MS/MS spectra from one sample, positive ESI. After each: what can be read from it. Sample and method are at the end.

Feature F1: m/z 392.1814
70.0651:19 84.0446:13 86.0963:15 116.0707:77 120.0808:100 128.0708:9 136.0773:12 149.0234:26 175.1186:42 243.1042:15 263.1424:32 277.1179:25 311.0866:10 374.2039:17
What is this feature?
Likely formula C19H25N3O6 ([M+H]+, ion C19H26N3O6+). Likely class: Carboxylic acids and derivatives. Retention 7.6 min. CE 32.
Ranked candidates for C19H25N3O6 [M+H]+: NC(CCC(=O)NC(Cc1ccccc1)C(=O)N1CCCC1C(=O)O)C(=O)O (in silico), p=0.20 | something else, p=0.80
Annotated peaks: 70.0651 C4H8N+ | 84.0446 C4H6NO+ | 86.0963 C5H12N+ | 116.0707 C5H10NO2+ | 120.0808 C8H10N+ | 128.0708 C6H10NO2+ | 149.0234 C8H5O3+ | 243.1042 C18H13N+• | 263.1424 C17H17N3+• | 277.1179 C14H17N2O4+

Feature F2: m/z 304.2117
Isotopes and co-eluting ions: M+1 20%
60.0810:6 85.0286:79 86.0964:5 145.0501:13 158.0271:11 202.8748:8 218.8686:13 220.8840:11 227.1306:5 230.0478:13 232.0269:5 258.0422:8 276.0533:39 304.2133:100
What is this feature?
[M+H]+ of CAR 8:0;O, C15H29NO5 (rule-based lipid annotation). The places of the oxygens and of any double bond are not determined. Retention 7.7 min. CE 32.
Annotated peaks: 60.0810 C3H10N+ | 85.0286 C4H5O2+ | 86.0964 C5H12N+ | 145.0501 C6H9O4+ | 304.2133 precursor

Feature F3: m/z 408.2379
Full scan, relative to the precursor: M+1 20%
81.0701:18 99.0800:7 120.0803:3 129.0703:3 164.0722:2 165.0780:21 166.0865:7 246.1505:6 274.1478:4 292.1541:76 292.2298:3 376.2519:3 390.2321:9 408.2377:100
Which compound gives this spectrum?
Ion formula C22H34NO6+; adduct and structure open. Retention 7.7 min. CE 32.
Annotated peaks: 81.0701 C6H9+ | 99.0800 C6H11O+ | 120.0803 C8H10N+ | 165.0780 C9H11NO2+• | 166.0865 C9H12NO2+ | 292.1541 C16H22NO4+ | 408.2377 precursor

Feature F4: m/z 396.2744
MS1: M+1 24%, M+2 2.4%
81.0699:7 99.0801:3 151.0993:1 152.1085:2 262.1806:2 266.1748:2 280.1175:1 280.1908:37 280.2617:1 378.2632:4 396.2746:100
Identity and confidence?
Ion formula probably C22H38NO5+. Retention 7.7 min. CE 32.
Annotated peaks: 81.0699 C6H9+ | 99.0801 C6H11O+ | 262.1806 C16H24NO2+ | 266.1748 C15H24NO3+ | 280.1908 C16H26NO3+ | 378.2632 C22H36NO4+ loss of H2O | 396.2746 precursor

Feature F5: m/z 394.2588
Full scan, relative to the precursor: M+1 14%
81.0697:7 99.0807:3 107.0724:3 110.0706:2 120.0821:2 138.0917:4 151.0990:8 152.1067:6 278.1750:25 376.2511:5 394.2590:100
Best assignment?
Ion formula C22H36NO5+; adduct and structure open. Retention 7.7 min. CE 32.
Annotated peaks: 81.0697 C6H9+ | 99.0807 C6H11O+ | 107.0724 C7H9N+• | 138.0917 C8H12NO+ | 151.0990 C9H13NO+• | 152.1067 C9H14NO+ | 278.1750 C16H24NO3+ | 394.2590 precursor

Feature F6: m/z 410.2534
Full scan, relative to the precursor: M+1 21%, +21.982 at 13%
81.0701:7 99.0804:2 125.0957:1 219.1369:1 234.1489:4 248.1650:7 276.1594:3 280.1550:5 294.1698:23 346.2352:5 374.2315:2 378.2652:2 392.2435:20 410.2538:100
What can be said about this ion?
Ion formula C22H36NO6+; adduct and structure open. Retention 7.7 min. CE 32.
Annotated peaks: 81.0701 C6H9+ | 99.0804 C6H11O+ | 125.0957 C8H13O+ | 234.1489 C14H20NO2+ | 248.1650 C15H22NO2+ | 276.1594 C16H22NO3+ | 280.1550 C15H22NO4+ | 294.1698 C16H24NO4+ | 374.2315 C22H32NO4+ loss of 2 H2O | 392.2435 C22H34NO5+ loss of H2O | 410.2538 precursor

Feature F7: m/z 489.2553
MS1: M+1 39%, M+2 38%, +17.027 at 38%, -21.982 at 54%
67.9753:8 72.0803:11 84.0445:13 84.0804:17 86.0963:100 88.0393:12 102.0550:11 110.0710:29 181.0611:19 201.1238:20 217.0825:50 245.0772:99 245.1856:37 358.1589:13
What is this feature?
Likely formula C21H36N4O9 ([M+H]+, ion C21H37N4O9+). Retention 7.8 min. CE 32.
Annotated peaks: 72.0803 C4H10N+ | 84.0445 C4H6NO+ | 84.0804 C5H10N+ | 86.0963 C5H12N+ | 88.0393 C3H6NO2+ | 102.0550 C4H8NO2+ | 110.0710 C5H8N3+ | 181.0611 C8H9N2O3+ | 201.1238 C9H17N2O3+ | 217.0825 C8H13N2O5+ | 245.0772 C9H13N2O6+ | 245.1856 C12H25N2O3+

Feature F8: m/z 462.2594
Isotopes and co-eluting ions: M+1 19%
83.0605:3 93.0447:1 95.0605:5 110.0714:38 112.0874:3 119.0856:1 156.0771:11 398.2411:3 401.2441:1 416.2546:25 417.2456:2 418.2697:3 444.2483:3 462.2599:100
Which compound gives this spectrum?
Likely formula C24H35N3O6 ([M+H]+, ion C24H36N3O6+). Likely class: Carboxylic acids and derivatives. Retention 7.8 min. CE 32.
Annotated peaks: 83.0605 C4H7N2+ | 95.0605 C5H7N2+ | 110.0714 C5H8N3+ | 112.0874 C5H10N3+ | 156.0771 C6H10N3O2+ | 416.2546 C23H34N3O4+ loss of CH2O2 | 418.2697 C23H36N3O4+ loss of CO2 | 444.2483 C24H34N3O5+ loss of H2O | 462.2599 precursor

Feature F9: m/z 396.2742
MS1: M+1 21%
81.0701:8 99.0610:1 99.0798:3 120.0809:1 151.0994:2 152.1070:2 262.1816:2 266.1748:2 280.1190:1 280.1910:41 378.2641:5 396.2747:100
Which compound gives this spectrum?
Ion formula probably C22H38NO5+. Retention 7.8 min. CE 32.
Annotated peaks: 81.0701 C6H9+ | 99.0798 C6H11O+ | 152.1070 C9H14NO+ | 266.1748 C15H24NO3+ | 280.1910 C16H26NO3+ | 378.2641 C22H36NO4+ loss of H2O | 396.2747 precursor

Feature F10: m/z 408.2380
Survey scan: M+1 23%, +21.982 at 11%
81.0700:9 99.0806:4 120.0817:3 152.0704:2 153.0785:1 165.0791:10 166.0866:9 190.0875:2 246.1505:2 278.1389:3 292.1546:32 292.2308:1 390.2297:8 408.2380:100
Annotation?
Ion formula C22H34NO6+; adduct and structure open. Retention 7.9 min. CE 32.
Annotated peaks: 81.0700 C6H9+ | 99.0806 C6H11O+ | 120.0817 C8H10N+ | 152.0704 C8H10NO2+ | 165.0791 C9H11NO2+• | 166.0866 C9H12NO2+ | 278.1389 C15H20NO4+ | 292.1546 C16H22NO4+ | 408.2380 precursor

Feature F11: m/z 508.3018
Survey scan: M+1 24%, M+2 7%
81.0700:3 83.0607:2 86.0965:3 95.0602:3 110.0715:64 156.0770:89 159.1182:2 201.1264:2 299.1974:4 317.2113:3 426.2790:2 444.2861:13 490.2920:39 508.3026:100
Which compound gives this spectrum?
Likely formula C26H41N3O7 ([M+H]+, ion C26H42N3O7+). Retention 7.9 min. CE 32.
Annotated peaks: 110.0715 C5H8N3+ | 156.0770 C6H10N3O2+ | 299.1974 C15H27N2O4+ | 444.2861 C25H38N3O4+ loss of CH2O2 + H2O | 490.2920 C26H40N3O6+ loss of H2O | 508.3026 precursor

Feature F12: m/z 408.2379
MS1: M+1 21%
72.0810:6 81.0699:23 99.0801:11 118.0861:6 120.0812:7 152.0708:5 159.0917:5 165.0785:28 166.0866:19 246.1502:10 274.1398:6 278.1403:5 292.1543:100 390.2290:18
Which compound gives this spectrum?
Ion formula C22H34NO6+; adduct and structure open. Retention 7.9 min. CE 32.
Annotated peaks: 72.0810 C4H10N+ | 81.0699 C6H9+ | 99.0801 C6H11O+ | 118.0861 C5H12NO2+ | 120.0812 C8H10N+ | 152.0708 C8H10NO2+ | 165.0785 C9H11NO2+• | 166.0866 C9H12NO2+ | 292.1543 C16H22NO4+ | 390.2290 C22H32NO5+ loss of H2O

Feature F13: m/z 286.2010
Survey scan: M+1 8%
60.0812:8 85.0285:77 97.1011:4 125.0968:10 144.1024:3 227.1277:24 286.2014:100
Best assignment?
[M+H]+ of CAR 8:1, C15H27NO4 (rule-based lipid annotation). Retention 8.0 min. CE 32.
Annotated peaks: 60.0812 C3H10N+ | 85.0285 C4H5O2+ | 97.1011 C7H13+ | 125.0968 C8H13O+ | 227.1277 C12H19O4+ loss of C3H9N | 286.2014 precursor

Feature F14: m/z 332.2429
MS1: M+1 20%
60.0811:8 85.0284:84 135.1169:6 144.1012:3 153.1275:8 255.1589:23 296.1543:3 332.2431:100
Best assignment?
CAR 10:0;O, C17H33NO5, [M+H]+; acylcarnitine by its class-specific fragments. Retention 8.0 min. CE 32.
Annotated peaks: 60.0811 C3H10N+ | 85.0284 C4H5O2+ | 135.1169 C10H15+ | 153.1275 C10H17O+ | 255.1589 C14H23O4+ loss of C3H11NO | 332.2431 precursor

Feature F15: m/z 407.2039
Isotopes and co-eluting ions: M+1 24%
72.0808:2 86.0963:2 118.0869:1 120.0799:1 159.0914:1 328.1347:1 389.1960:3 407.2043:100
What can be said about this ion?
Best formula C21H25F3N4O as [M+H]+; not identified further. Retention 8.0 min. CE 32.
Annotated peaks: 72.0808 C4H10N+ | 86.0963 C5H12N+ | 120.0799 C8H10N+ | 159.0914 C10H11N2+ | 389.1960 C21H24F3N4+ loss of H2O | 407.2043 precursor

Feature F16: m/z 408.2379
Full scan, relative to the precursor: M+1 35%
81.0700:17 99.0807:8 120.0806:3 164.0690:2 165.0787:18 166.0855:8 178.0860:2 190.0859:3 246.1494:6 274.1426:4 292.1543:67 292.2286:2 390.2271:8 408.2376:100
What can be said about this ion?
Ion formula C22H34NO6+; adduct and structure open. Retention 8.0 min. CE 32.
Annotated peaks: 81.0700 C6H9+ | 99.0807 C6H11O+ | 120.0806 C8H10N+ | 165.0787 C9H11NO2+• | 166.0855 C9H12NO2+ | 190.0859 C11H12NO2+ | 246.1494 C15H20NO2+ | 292.1543 C16H22NO4+ | 390.2271 C22H32NO5+ loss of H2O | 408.2376 precursor

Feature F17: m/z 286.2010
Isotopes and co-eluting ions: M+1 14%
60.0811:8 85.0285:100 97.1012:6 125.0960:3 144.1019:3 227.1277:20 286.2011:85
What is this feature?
Ion formula C15H28NO4+; adduct and structure open. Likely class: Fatty Acyls. Retention 8.1 min. CE 32.
Annotated peaks: 60.0811 C3H10N+ | 85.0285 C4H5O2+ | 97.1012 C7H13+ | 227.1277 C12H19O4+ loss of C3H9N | 286.2011 precursor

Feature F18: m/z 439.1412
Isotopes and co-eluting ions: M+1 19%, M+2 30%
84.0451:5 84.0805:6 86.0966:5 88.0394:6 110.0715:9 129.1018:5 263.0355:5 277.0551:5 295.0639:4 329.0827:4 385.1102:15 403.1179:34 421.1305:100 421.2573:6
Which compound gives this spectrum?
Unassigned. Retention 8.1 min. CE 32.

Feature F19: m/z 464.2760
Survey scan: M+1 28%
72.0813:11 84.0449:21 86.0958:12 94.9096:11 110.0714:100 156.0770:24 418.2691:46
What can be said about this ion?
Unknown. Retention 8.2 min. CE 32.

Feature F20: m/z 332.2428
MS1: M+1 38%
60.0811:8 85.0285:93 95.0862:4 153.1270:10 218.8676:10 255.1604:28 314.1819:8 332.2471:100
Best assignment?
Fragments are those of a acylcarnitine. Mass fits CAR 10:0;O, C17H33NO5, as [M+H]+. Retention 8.2 min. CE 32.
Annotated peaks: 60.0811 C3H10N+ | 85.0285 C4H5O2+ | 95.0862 C7H11+ | 153.1270 C10H17O+ | 332.2471 precursor

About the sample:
Instrument: Thermo Q Exactive HF-X Orbitrap
This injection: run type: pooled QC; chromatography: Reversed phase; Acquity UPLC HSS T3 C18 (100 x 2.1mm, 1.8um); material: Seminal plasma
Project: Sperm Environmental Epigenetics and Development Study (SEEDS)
